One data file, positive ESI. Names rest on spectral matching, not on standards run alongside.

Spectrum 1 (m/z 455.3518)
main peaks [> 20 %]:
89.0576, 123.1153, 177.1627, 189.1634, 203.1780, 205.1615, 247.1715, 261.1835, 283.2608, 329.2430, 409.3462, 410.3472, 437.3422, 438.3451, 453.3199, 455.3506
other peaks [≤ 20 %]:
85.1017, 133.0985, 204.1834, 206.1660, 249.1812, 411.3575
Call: Composition C30H47O3+; not identified further. Class: Prenol lipids. RT = 7.4 min.
Fragment ions: m/z 455.3506 C30H47O3+ precursor | m/z 437.3422 C30H45O2+ (loss of H2O) | m/z 409.3462 C29H45O+ (loss of CH2O2) | m/z 283.2608 C18H35O2+ | m/z 261.1835 C17H25O2+ | m/z 203.1780 C15H23+ | m/z 189.1634 C14H21+ | m/z 177.1627 C13H21+ | m/z 85.1017 C6H13+
Structure candidates, most likely first: Hederagenin, CC1(C)CCC2(C(=O)O)CCC3(C)C(=CCC4C5(C)CCC(O)C(C)(CO)C5CCC43C)C2C1 as [M+H-H2O]+ 10% | oleanonic acid, CC1(C)CCC2(C(=O)O)CCC3(C)C(=CCC4C5(C)CCC(=O)C(C)(C)C5CCC43C)C2C1 as [M+H]+ 9% | Abruslactone A, CC12CC(OC1=O)C1(C)CCC3(C)C(=CCC4C5(C)CCC(O)C(C)(C)C5CCC43C)C1C2 as [M+H]+ 3% | other 78%

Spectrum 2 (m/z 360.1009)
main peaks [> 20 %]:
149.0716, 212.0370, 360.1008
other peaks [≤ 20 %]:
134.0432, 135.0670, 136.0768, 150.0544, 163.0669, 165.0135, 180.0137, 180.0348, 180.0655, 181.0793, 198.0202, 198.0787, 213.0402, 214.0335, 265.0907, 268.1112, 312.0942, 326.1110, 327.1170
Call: C17H17N3O4S, [M+H]+: Omeprazole sulfide 5-carboxylic acid or an isomer (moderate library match). COc1ccc2[nH]c(SCc3ncc(C(=O)O)c(OC)c3C)nc2c1. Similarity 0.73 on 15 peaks. RT = 2.8 min.
Fragment ions: m/z 360.1008 C17H18N3O4S+ precursor | m/z 326.1110 C17H16N3O4+ (loss of H2S) | m/z 212.0370 C9H10NO3S+ | m/z 181.0793 C9H13N2S+ | m/z 180.0655 C9H10NO3+ | m/z 180.0348 C8H8N2OS+• | m/z 150.0544 C8H8NO2+ | m/z 149.0716 C8H9N2O+ | m/z 135.0670 C8H9NO+•

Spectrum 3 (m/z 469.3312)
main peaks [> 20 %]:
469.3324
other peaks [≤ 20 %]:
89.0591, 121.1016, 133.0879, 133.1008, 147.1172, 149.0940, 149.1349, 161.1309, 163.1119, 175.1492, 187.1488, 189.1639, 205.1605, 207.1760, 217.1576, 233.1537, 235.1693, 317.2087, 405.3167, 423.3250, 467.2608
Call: Composition C30H45O4+; not identified further. RT = 6.5 min.
Fragment ions: m/z 469.3324 C30H45O4+ precursor | m/z 423.3250 C29H43O2+ (loss of CH2O2) | m/z 405.3167 C29H41O+ (loss of CH2O2 + H2O) | m/z 317.2087 C20H29O3+ | m/z 235.1693 C15H23O2+ | m/z 233.1537 C15H21O2+ | m/z 217.1576 C15H21O+ | m/z 189.1639 C14H21+ | m/z 187.1488 C14H19+ | m/z 163.1119 C11H15O+ | m/z 147.1172 C11H15+ | m/z 121.1016 C9H13+

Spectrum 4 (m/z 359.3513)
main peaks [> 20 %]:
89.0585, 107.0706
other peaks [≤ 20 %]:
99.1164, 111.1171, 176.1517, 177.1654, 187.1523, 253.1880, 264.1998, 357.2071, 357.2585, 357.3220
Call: Likely formula C22H46O3 ([M+H]+, ion C22H47O3+). RT = 8.6 min.
Fragment ions: m/z 111.1171 C8H15+ | m/z 107.0706 C4H11O3+ | m/z 99.1164 C7H15+
Structure candidates for C22H46O3 [M+H]+, most likely first: 2-(2-octadecoxyethoxy)ethanol, CCCCCCCCCCCCCCCCCCOCCOCCO 49% | 2-[2-(16-methylheptadecoxy)ethoxy]ethanol, CC(C)CCCCCCCCCCCCCCCOCCOCCO 5% | other 46%

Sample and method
Organism: Homo sapiens
Acquired on: maXis
Study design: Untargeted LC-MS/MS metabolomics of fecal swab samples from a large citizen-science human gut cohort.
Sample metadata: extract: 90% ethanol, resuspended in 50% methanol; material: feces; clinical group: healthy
Data set: AmericanGut3K dataset
Repository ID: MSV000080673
